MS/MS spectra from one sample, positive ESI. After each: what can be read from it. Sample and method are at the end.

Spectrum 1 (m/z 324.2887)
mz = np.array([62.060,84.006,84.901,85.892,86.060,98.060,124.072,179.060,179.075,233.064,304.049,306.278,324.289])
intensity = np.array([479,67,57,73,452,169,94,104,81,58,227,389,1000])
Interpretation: Level 3: NAE 18:2 | C20H37NO2 | [M+H]+. The chain is known only by its carbons and double bonds. RT 13.9 min.
Assigned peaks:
  62.060: C2H8NO+
  86.060: C4H8NO+
  98.060: C5H8NO+
  306.278: C20H36NO+ (loss of H2O)
  324.289: C20H38NO2+ precursor

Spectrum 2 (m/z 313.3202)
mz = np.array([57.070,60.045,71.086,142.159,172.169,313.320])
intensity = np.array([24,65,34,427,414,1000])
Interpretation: Likely formula C19H40N2O ([M+H]+, ion C19H41N2O+). Class: Carboxylic acids and derivatives. RT 13.9 min.
Structure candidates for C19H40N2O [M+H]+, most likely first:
  CCCCCCCCNCCC(=O)NCCCCCCCC (in silico) 16%
  something else 84%
Assigned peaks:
  57.070: C4H9+
  60.045: C2H6NO+
  71.086: C5H11+
  142.159: C9H20N+
  172.169: C10H22NO+
  313.320: C19H41N2O+ precursor

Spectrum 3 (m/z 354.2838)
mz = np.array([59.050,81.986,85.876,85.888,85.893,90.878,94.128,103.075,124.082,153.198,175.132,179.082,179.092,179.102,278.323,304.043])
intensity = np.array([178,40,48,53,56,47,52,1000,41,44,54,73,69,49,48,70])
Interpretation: No confident match or formula. RT 13.9 min.

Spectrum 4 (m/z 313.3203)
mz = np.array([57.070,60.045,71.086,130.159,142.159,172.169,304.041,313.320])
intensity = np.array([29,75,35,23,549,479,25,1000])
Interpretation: Likely formula C19H40N2O ([M+H]+, ion C19H41N2O+). Class: Carboxylic acids and derivatives. RT 13.9 min.
Structure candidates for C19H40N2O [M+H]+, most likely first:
  CCCCCCCCNCCC(=O)NCCCCCCCC (in silico) 10%
  something else 90%
Assigned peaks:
  57.070: C4H9+
  60.045: C2H6NO+
  71.086: C5H11+
  130.159: C8H20N+
  142.159: C9H20N+
  172.169: C10H22NO+
  313.320: C19H41N2O+ precursor

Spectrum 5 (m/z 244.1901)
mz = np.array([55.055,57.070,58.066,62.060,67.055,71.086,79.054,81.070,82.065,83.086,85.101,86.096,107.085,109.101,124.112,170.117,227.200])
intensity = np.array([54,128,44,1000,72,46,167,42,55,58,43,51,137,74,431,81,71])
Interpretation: Likely formula C13H25NO3 ([M+H]+, ion C13H26NO3+). RT 14.0 min.
Structure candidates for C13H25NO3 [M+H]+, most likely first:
  CC(=O)CCCCCCCCC(=O)NCCO (in silico) 13%
  something else 87%
Assigned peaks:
  55.055: C4H7+
  57.070: C4H9+
  58.066: C3H8N+
  62.060: C2H8NO+
  67.055: C5H7+
  71.086: C5H11+
  79.054: C6H7+
  81.070: C6H9+
  82.065: C5H8N+
  83.086: C6H11+
  85.101: C6H13+
  86.096: C5H12N+
  107.085: C8H11+
  109.101: C8H13+
  124.112: C8H14N+
  170.117: C9H16NO2+ (loss of C4H10O)

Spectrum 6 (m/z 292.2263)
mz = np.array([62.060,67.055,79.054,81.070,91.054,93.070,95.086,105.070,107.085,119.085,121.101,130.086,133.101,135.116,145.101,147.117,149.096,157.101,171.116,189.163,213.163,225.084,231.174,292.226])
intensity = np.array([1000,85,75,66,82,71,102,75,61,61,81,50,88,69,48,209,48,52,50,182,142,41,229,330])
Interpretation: Fragments are those of a N-acylethanolamine. Mass fits NAE 16:4, C18H29NO2, as [M+H]+. RT 14.1 min.
Assigned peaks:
  62.060: C2H8NO+
  67.055: C5H7+
  79.054: C6H7+
  81.070: C6H9+
  91.054: C7H7+
  93.070: C7H9+
  95.086: C7H11+
  105.070: C8H9+
  107.085: C8H11+
  119.085: C9H11+
  121.101: C9H13+
  130.086: C6H12NO2+
  133.101: C10H13+
  135.116: C10H15+
  145.101: C11H13+
  147.117: C11H15+
  149.096: C10H13O+
  157.101: C12H13+
  189.163: C14H21+
  213.163: C16H21+ (loss of C2H9NO2)
  231.174: C16H23O+ (loss of C2H7NO)
  292.226: C18H30NO2+ precursor

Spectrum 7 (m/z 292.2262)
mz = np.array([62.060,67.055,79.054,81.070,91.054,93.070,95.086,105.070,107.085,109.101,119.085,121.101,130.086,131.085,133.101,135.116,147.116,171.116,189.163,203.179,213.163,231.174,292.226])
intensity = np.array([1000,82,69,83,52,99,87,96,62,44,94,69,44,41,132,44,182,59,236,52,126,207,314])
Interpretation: Level 3: NAE 16:4 | C18H29NO2 | [M+H]+. RT 14.1 min.
Assigned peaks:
  62.060: C2H8NO+
  67.055: C5H7+
  79.054: C6H7+
  81.070: C6H9+
  91.054: C7H7+
  93.070: C7H9+
  95.086: C7H11+
  105.070: C8H9+
  107.085: C8H11+
  109.101: C8H13+
  119.085: C9H11+
  121.101: C9H13+
  130.086: C6H12NO2+
  131.085: C10H11+
  133.101: C10H13+
  135.116: C10H15+
  147.116: C11H15+
  189.163: C14H21+
  203.179: C15H23+ (loss of C3H7NO2)
  213.163: C16H21+ (loss of C2H9NO2)
  231.174: C16H23O+ (loss of C2H7NO)
  292.226: C18H30NO2+ precursor

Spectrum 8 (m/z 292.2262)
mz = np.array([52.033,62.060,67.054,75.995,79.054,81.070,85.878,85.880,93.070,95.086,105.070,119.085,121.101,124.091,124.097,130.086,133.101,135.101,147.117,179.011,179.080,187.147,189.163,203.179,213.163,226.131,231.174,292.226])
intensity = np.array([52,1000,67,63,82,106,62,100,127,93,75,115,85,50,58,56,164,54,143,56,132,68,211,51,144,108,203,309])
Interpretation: Lipid: NAE 16:4 (C18H29NO2, [M+H]+). RT 14.2 min.
Assigned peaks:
  62.060: C2H8NO+
  67.054: C5H7+
  79.054: C6H7+
  81.070: C6H9+
  93.070: C7H9+
  95.086: C7H11+
  105.070: C8H9+
  119.085: C9H11+
  121.101: C9H13+
  130.086: C6H12NO2+
  133.101: C10H13+
  147.117: C11H15+
  187.147: C14H19+
  189.163: C14H21+
  203.179: C15H23+ (loss of C3H7NO2)
  213.163: C16H21+ (loss of C2H9NO2)
  231.174: C16H23O+ (loss of C2H7NO)
  292.226: C18H30NO2+ precursor

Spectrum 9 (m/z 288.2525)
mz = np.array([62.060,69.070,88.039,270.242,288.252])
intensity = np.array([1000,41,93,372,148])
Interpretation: Likely formula C16H33NO3 ([M+H]+, ion C16H34NO3+). Class: Organonitrogen compounds. RT 14.2 min.
Structure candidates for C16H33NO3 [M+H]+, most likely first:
  3-hydroxy-N-(2-hydroxyethyl)tetradecanamide, CCCCCCCCCCCC(O)CC(=O)NCCO (in silico) 17%
  something else 83%
Assigned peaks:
  62.060: C2H8NO+
  69.070: C5H9+
  88.039: C3H6NO2+
  270.242: C16H32NO2+ (loss of H2O)
  288.252: C16H34NO3+ precursor

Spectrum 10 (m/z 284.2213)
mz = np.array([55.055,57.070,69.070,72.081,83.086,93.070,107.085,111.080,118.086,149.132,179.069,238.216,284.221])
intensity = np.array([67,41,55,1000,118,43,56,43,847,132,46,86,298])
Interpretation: Composition C16H30NO3+; not identified further. Class: Carboxylic acids and derivatives. RT 14.3 min.
Assigned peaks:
  55.055: C4H7+
  57.070: C4H9+
  69.070: C5H9+
  72.081: C4H10N+
  83.086: C6H11+
  93.070: C7H9+
  107.085: C8H11+
  111.080: C7H11O+
  118.086: C5H12NO2+
  149.132: C11H17+
  238.216: C15H28NO+ (loss of CH2O2)
  284.221: C16H30NO3+ precursor

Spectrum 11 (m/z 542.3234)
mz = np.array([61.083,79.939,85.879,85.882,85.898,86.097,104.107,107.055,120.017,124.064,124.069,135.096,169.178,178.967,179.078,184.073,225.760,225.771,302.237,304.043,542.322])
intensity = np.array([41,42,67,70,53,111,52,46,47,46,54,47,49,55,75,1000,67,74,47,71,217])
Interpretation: LPC 20:5, C28H48NO7P, [M+H]+; lysophosphatidylcholine by its class-specific fragments. RT 14.5 min.
Assigned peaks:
  86.097: C5H12N+
  104.107: C5H14NO+
  184.073: C5H15NO4P+
  542.322: C28H49NO7P+ precursor

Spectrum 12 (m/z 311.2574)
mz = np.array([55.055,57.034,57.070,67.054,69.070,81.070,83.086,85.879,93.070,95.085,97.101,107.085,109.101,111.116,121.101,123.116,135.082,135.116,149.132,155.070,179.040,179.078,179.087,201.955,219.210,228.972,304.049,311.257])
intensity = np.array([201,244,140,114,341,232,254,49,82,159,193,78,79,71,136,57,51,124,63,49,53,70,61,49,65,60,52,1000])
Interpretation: Composition C19H35O3+; not identified further. Class: Glycerolipids. May be an in-source fragment. RT 14.6 min.
Assigned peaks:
  55.055: C4H7+
  57.034: C3H5O+
  57.070: C4H9+
  67.054: C5H7+
  69.070: C5H9+
  81.070: C6H9+
  83.086: C6H11+
  93.070: C7H9+
  95.085: C7H11+
  97.101: C7H13+
  107.085: C8H11+
  109.101: C8H13+
  111.116: C8H15+
  121.101: C9H13+
  123.116: C9H15+
  135.116: C10H15+
  149.132: C11H17+
  155.070: C8H11O3+
  219.210: C16H27+ (loss of C3H8O3)
  311.257: C19H35O3+ precursor

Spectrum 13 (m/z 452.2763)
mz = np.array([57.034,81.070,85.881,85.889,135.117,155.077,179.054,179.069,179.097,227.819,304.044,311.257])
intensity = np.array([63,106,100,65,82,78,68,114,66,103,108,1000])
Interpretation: [M+H]+ of LPE 16:1, C21H42NO7P (rule-based lipid annotation). RT 14.6 min.
Assigned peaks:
  57.034: C3H5O+
  81.070: C6H9+
  135.117: C10H15+
  311.257: C19H35O3+

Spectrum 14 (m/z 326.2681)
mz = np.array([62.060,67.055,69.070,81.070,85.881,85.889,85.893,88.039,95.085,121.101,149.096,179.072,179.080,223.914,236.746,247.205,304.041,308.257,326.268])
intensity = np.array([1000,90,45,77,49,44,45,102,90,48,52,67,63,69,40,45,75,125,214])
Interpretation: Composition C19H36NO3+; not identified further. RT 14.6 min.
Assigned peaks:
  62.060: C2H8NO+
  67.055: C5H7+
  69.070: C5H9+
  81.070: C6H9+
  88.039: C3H6NO2+
  95.085: C7H11+
  121.101: C9H13+
  149.096: C10H13O+
  247.205: C17H27O+ (loss of C2H9NO2)
  308.257: C19H34NO2+ (loss of H2O)
  326.268: C19H36NO3+ precursor

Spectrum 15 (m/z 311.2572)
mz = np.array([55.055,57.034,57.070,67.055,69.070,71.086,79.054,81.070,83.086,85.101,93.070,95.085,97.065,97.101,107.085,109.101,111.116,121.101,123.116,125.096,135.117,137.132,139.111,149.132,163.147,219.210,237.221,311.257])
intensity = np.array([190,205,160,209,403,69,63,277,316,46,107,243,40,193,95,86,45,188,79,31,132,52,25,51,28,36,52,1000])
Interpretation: Composition C19H35O3+; not identified further. Class: Glycerolipids. May be an in-source fragment. RT 14.6 min.
Assigned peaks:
  55.055: C4H7+
  57.034: C3H5O+
  57.070: C4H9+
  67.055: C5H7+
  69.070: C5H9+
  71.086: C5H11+
  79.054: C6H7+
  81.070: C6H9+
  83.086: C6H11+
  85.101: C6H13+
  93.070: C7H9+
  95.085: C7H11+
  97.065: C6H9O+
  97.101: C7H13+
  107.085: C8H11+
  109.101: C8H13+
  111.116: C8H15+
  121.101: C9H13+
  123.116: C9H15+
  125.096: C8H13O+
  135.117: C10H15+
  137.132: C10H17+
  139.111: C9H15O+
  149.132: C11H17+
  163.147: C12H19+
  219.210: C16H27+ (loss of C3H8O3)
  237.221: C16H29O+ (loss of C3H6O2)
  311.257: C19H35O3+ precursor

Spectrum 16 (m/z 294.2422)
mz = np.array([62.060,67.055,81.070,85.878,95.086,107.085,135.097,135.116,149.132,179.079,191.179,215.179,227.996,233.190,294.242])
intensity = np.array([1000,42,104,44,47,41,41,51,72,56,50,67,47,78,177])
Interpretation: Fragments are those of a N-acylethanolamine. Mass fits NAE 16:3, C18H31NO2, as [M+H]+. RT 14.6 min.
Assigned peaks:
  62.060: C2H8NO+
  67.055: C5H7+
  81.070: C6H9+
  95.086: C7H11+
  107.085: C8H11+
  135.116: C10H15+
  149.132: C11H17+
  191.179: C14H23+
  215.179: C16H23+ (loss of C2H9NO2)
  233.190: C16H25O+ (loss of C2H7NO)
  294.242: C18H32NO2+ precursor

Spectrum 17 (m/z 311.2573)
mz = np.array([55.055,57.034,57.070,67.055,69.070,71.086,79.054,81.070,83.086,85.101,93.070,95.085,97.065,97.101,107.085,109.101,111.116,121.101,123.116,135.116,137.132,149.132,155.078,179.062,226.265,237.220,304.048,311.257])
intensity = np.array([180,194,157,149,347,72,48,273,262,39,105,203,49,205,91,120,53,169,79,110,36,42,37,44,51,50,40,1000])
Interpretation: Composition C19H35O3+; not identified further. Class: Glycerolipids. May be an in-source fragment. RT 14.6 min.
Assigned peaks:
  55.055: C4H7+
  57.034: C3H5O+
  57.070: C4H9+
  67.055: C5H7+
  69.070: C5H9+
  71.086: C5H11+
  79.054: C6H7+
  81.070: C6H9+
  83.086: C6H11+
  85.101: C6H13+
  93.070: C7H9+
  95.085: C7H11+
  97.065: C6H9O+
  97.101: C7H13+
  107.085: C8H11+
  109.101: C8H13+
  111.116: C8H15+
  121.101: C9H13+
  123.116: C9H15+
  135.116: C10H15+
  137.132: C10H17+
  149.132: C11H17+
  237.220: C16H29O+ (loss of C3H6O2)
  311.257: C19H35O3+ precursor

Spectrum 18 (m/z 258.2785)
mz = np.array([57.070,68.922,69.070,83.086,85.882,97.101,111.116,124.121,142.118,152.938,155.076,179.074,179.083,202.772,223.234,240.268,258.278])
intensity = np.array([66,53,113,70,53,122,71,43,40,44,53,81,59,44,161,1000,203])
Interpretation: Likely formula C16H35NO ([M+H]+, ion C16H36NO+). RT 14.6 min.
Structure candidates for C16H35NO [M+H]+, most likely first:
  1-aminohexadecan-2-ol, CCCCCCCCCCCCCCC(O)CN 34%
  something else 66%
Assigned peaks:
  57.070: C4H9+
  69.070: C5H9+
  83.086: C6H11+
  97.101: C7H13+
  111.116: C8H15+
  240.268: C16H34N+ (loss of H2O)
  258.278: C16H36NO+ precursor

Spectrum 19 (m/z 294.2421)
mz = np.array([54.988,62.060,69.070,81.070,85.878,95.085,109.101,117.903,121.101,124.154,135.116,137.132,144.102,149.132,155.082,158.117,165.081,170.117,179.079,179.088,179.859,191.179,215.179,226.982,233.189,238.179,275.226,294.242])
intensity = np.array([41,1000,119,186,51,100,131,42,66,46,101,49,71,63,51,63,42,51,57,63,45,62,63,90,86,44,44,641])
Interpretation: N-acylethanolamine; NAE 16:3; C18H31NO2; [M+H]+. The chain is known only by its carbons and double bonds. RT 14.7 min.
Assigned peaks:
  62.060: C2H8NO+
  69.070: C5H9+
  81.070: C6H9+
  95.085: C7H11+
  109.101: C8H13+
  121.101: C9H13+
  135.116: C10H15+
  137.132: C10H17+
  144.102: C7H14NO2+
  149.132: C11H17+
  158.117: C8H16NO2+
  170.117: C9H16NO2+
  191.179: C14H23+
  215.179: C16H23+ (loss of C2H9NO2)
  233.189: C16H25O+ (loss of C2H7NO)
  238.179: C14H24NO2+ (loss of C4H8)
  294.242: C18H32NO2+ precursor

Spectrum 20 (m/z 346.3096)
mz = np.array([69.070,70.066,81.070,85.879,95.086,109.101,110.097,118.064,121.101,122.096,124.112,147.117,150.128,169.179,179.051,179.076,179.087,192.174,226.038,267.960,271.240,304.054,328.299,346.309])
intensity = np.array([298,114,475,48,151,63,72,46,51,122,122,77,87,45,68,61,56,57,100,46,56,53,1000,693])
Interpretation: Likely formula C23H39NO ([M+H]+, ion C23H40NO+). RT 14.7 min.
Assigned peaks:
  69.070: C5H9+
  70.066: C4H8N+
  81.070: C6H9+
  95.086: C7H11+
  109.101: C8H13+
  110.097: C7H12N+
  118.064: C8H8N+
  121.101: C9H13+
  122.096: C8H12N+
  124.112: C8H14N+
  147.117: C11H15+
  150.128: C10H16N+
  192.174: C13H22N+
  328.299: C23H38N+ (loss of H2O)
  346.309: C23H40NO+ precursor

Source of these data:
This injection: run type: pooled QC; method: positive ionization, MS/MS, C18 HPLC-HRMS
Data set: Comparative metabolomics with Metaboseek reveals functions of peroxisomal alpha-oxidation in C. elegans
